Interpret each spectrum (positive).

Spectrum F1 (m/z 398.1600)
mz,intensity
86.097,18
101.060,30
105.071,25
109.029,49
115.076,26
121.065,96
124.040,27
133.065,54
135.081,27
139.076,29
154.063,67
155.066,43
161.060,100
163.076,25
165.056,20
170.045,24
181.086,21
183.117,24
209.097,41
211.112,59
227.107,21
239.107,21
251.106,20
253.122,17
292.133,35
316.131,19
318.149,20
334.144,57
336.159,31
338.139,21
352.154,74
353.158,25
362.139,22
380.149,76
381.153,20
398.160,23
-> The ion is C22H24NO6+. Elutes at 5.8 min.
Fragment ions: 86.097 C5H12N+ | 101.060 C5H9O2+ | 105.071 C8H9+ | 109.029 C6H5O2+ | 115.076 C6H11O2+ | 121.065 C8H9O+ | 124.040 C6H6NO2+ | 133.065 C9H9O+ | 135.081 C9H11O+ | 139.076 C8H11O2+ | 154.063 C8H10O3+• | 161.060 C10H9O2+ | 163.076 C10H11O2+ | 165.056 C9H9O3+ | 170.045 C7H8NO4+ | 181.086 C10H13O3+ | 183.117 C14H15+ | 209.097 C15H13O+ | 211.112 C15H15O+ | 227.107 C15H15O2+ | 239.107 C16H15O2+ | 251.106 C17H15O2+ | 253.122 C17H17O2+ | 292.133 C19H18NO2+ | 316.131 C18H20O5+• | 318.149 C21H20NO2+ | 334.144 C21H20NO3+ | 336.159 C21H22NO3+ | 338.139 C20H20NO4+ | 352.154 C21H22NO4+ | 362.139 C22H20NO4+ | 380.149 C22H22NO5+ | 398.160 C22H24NO6+ (precursor)

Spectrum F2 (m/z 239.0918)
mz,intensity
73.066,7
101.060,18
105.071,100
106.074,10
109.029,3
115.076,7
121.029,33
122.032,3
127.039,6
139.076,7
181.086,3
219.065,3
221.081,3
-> Ion C12H15O5+, likely [M+H]+ of C12H14O5; structure open. Elutes at 5.8 min.
Fragment ions: 73.066 C4H9O+ | 101.060 C5H9O2+ | 105.071 C8H9+ | 115.076 C6H11O2+ | 121.029 C7H5O2+ | 127.039 C6H7O3+ | 139.076 C8H11O2+

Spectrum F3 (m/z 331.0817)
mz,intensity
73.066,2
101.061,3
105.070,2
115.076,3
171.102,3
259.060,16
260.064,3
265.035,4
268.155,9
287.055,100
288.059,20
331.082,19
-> The ion is best explained as C17H15O7+. Elutes at 5.8 min.
Fragment ions: 259.060 C14H11O5+ | 287.055 C15H11O6+ | 331.082 C17H15O7+ (precursor)

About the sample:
Organism or sample type: Fusarium fujikuroi
Acquired on: Q Exactive
Material: culture extract
Medium: low-nitrogen ICI medium (6 mM NH4NO3)
Treatment: unconditioned medium control
Dataset: Fusarium
MassIVE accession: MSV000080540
